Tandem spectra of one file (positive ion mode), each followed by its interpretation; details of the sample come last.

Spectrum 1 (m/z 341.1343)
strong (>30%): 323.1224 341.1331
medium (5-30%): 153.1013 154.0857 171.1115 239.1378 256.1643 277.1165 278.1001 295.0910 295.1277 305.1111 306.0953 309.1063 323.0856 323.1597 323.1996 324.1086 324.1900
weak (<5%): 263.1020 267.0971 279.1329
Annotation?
Composition C15H21N2O7+; not identified further. Eluted at 108 s.
Fragment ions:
  341.1331: C15H21N2O7+ precursor
  323.1224: C15H19N2O6+ (H2O lost)
  309.1063: C14H17N2O6+ (CH4O lost)
  306.0953: C15H16NO6+ (H2O + NH3 lost)
  305.1111: C15H17N2O5+ (2 H2O lost)
  295.1277: C14H19N2O5+ (CH2O2 lost)
  295.0910: C13H15N2O6+ (C2H6O lost)
  279.1329: C14H19N2O4+ (CH2O3 lost)
  278.1001: C14H16NO5+ (CH5NO2 lost)
  277.1165: C14H17N2O4+ (CH2O2 + H2O lost)
  267.0971: C12H15N2O5+ (C3H6O2 lost)
  263.1020: C13H15N2O4+ (C2H6O3 lost)
  239.1378: C12H19N2O3+ (C3H2O4 lost)
  171.1115: C8H15N2O2+ (C7H6O5 lost)
  154.0857: C8H12NO2+ (C7H9NO5 lost)
  153.1013: C8H13N2O+ (C7H8O6 lost)

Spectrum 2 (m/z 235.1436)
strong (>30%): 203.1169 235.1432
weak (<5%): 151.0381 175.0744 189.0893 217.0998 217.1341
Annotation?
Tentative composition C13H19N2O2+. Eluted at 184 s.
Fragment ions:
  235.1432: C13H19N2O2+ precursor
  203.1169: C12H15N2O+ (CH4O lost)

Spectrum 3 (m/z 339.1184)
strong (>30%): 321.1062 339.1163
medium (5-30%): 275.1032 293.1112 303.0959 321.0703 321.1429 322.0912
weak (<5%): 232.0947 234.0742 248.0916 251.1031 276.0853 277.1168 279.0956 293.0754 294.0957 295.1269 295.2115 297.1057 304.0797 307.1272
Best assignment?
Likely formula C15H18N2O7 ([M+H]+, ion C15H19N2O7+). Eluted at 69 s.
Fragment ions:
  339.1163: C15H19N2O7+ precursor
  322.0912: C15H16NO7+ (NH3 lost)
  321.1062: C15H17N2O6+ (H2O lost)
  304.0797: C15H14NO6+ (H2O + NH3 lost)
  303.0959: C15H15N2O5+ (2 H2O lost)
  297.1057: C13H17N2O6+ (C2H2O lost)
  295.1269: C14H19N2O5+ (CO2 lost)
  294.0957: C14H16NO6+ (CH3NO lost)
  293.1112: C14H17N2O5+ (CH2O2 lost)
  293.0754: C13H13N2O6+ (C2H6O lost)
  279.0956: C13H15N2O5+ (C2H4O2 lost)
  277.1168: C14H17N2O4+ (CH2O3 lost)
  276.0853: C14H14NO5+ (CH5NO2 lost)
  248.0916: C13H14NO4+ (C2H5NO3 lost)
  234.0742: C12H12NO4+ (C3H7NO3 lost)
  232.0947: C13H14NO3+ (C2H5NO4 lost)

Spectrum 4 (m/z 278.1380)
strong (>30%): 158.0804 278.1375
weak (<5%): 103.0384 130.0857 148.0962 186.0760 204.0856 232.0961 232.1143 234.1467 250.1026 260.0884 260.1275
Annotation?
Tentative composition C15H20NO4+. Eluted at 125 s.
Fragment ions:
  278.1375: C15H20NO4+ precursor
  260.1275: C15H18NO3+ (H2O lost)
  232.0961: C13H14NO3+ (C2H6O lost)
  158.0804: C7H12NO3+ (C8H8O lost)

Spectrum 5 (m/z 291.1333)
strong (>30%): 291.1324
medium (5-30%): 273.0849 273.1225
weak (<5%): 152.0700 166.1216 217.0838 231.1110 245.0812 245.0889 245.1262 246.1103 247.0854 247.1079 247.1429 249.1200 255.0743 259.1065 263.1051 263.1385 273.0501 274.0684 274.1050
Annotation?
Composition C15H19N2O4+; not identified further. Eluted at 137 s.
Fragment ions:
  291.1324: C15H19N2O4+ precursor
  274.1050: C15H16NO4+ (NH3 lost)
  273.1225: C15H17N2O3+ (H2O lost)
  263.1385: C14H19N2O3+ (CO lost)
  259.1065: C14H15N2O3+ (CH4O lost)
  247.1429: C14H19N2O2+ (CO2 lost)
  246.1103: C14H16NO3+ (CH3NO lost)
  245.1262: C14H17N2O2+ (CH2O2 lost)
  231.1110: C13H15N2O2+ (C2H4O2 lost)
  166.1216: C10H16NO+ (C5H3NO3 lost)
  152.0700: C8H10NO2+ (C7H9NO2 lost)

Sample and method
Source given for the study: environmental samples
Instrument: LTQ Orbitrap Elite
Material: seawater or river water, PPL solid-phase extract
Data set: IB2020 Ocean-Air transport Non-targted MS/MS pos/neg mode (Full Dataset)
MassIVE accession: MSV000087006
